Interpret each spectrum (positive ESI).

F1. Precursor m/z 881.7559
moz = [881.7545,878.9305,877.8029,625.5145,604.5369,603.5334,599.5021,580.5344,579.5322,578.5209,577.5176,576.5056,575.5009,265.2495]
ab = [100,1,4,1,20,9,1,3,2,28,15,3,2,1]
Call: Ion C55H102NaO6+, likely [M+Na]+ of C55H102O6; structure open. Class: Glycerolipids. RT = 10.7 min

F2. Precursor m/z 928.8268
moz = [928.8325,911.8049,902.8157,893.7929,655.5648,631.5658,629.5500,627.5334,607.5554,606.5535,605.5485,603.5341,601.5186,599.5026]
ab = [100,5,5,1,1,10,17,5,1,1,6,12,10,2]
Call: Ion formula C59H110NO6+; adduct and structure open. Class: Glycerolipids. RT = 10.7 min.
Fragment ions: 599.5026: C39H67O4+; 601.5186: C39H69O4+; 603.5341: C39H71O4+; 605.5485: C39H73O4+; 627.5334: C41H71O4+; 629.5500: C41H73O4+; 631.5658: C41H75O4+; 655.5648: C43H75O4+; 902.8157: C57H108NO6+ loss of C2H2; 911.8049: C59H107O6+ loss of NH3; 928.8325: C59H110NO6+ (precursor)

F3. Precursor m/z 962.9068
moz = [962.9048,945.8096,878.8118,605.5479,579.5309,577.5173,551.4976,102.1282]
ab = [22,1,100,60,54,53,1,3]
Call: Ion formula C61H120NO6+; adduct and structure open. Class: Glycerolipids. RT = 10.9 min.
Fragment ions: 577.5173: C37H69O4+; 605.5479: C39H73O4+; 878.8118: C55H108NO6+ loss of C6H12; 962.9048: C61H120NO6+ (precursor)

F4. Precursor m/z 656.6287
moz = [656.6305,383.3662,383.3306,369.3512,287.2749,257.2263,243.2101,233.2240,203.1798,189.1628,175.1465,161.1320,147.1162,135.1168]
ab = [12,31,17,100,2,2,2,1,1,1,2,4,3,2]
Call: Level 3: C44H78O2 | [M+NH4]+ | Cholesterol margarate or isomer | C(CCC(C)C1CCC2C3CC=C4CC(OC(=O)CCCCCCCCCCCCCCCC)CCC4(C)C3CCC12C)C(C)C Branching and double-bond position are not determined by this spectrum. (Lipids and lipid-like molecules / Steroids and steroid derivatives). RT = 11.2 min.
Fragment ions: 135.1168: C10H15+; 147.1162: C11H15+; 161.1320: C12H17+; 189.1628: C14H21+; 203.1798: C15H23+; 243.2101: C18H27+; 257.2263: C19H29+; 287.2749: C21H35+; 369.3512: C27H45+; 383.3662: C28H47+; 656.6305: C44H82NO2+ (precursor)

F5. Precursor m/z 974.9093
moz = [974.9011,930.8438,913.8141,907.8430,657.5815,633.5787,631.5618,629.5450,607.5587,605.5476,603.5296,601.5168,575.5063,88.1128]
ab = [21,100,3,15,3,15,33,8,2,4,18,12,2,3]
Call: Ion formula C62H120NO6+; adduct and structure open. Class: Glycerolipids. RT = 10.9 min.
Fragment ions: 633.5787: C41H77O4+; 907.8430: C61H111O4+ loss of CH9NO2; 930.8438: C59H112NO6+ loss of C3H8; 974.9011: C62H120NO6+ (precursor)

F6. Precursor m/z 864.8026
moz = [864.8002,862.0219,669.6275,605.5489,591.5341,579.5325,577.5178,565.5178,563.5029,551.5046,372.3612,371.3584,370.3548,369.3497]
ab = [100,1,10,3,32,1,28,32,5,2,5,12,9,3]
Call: Ion formula C54H106NO6+; adduct and structure open. Class: Glycerolipids. RT = 10.8 min.
Fragment ions: 369.3497: C27H45+; 551.5046: C35H67O4+; 563.5029: C36H67O4+; 565.5178: C36H69O4+; 577.5178: C37H69O4+; 579.5325: C37H71O4+; 591.5341: C38H71O4+; 605.5489: C39H73O4+; 864.8002: C54H106NO6+ (precursor)

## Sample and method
Sample origin: Homo sapiens
Material: plasma
Data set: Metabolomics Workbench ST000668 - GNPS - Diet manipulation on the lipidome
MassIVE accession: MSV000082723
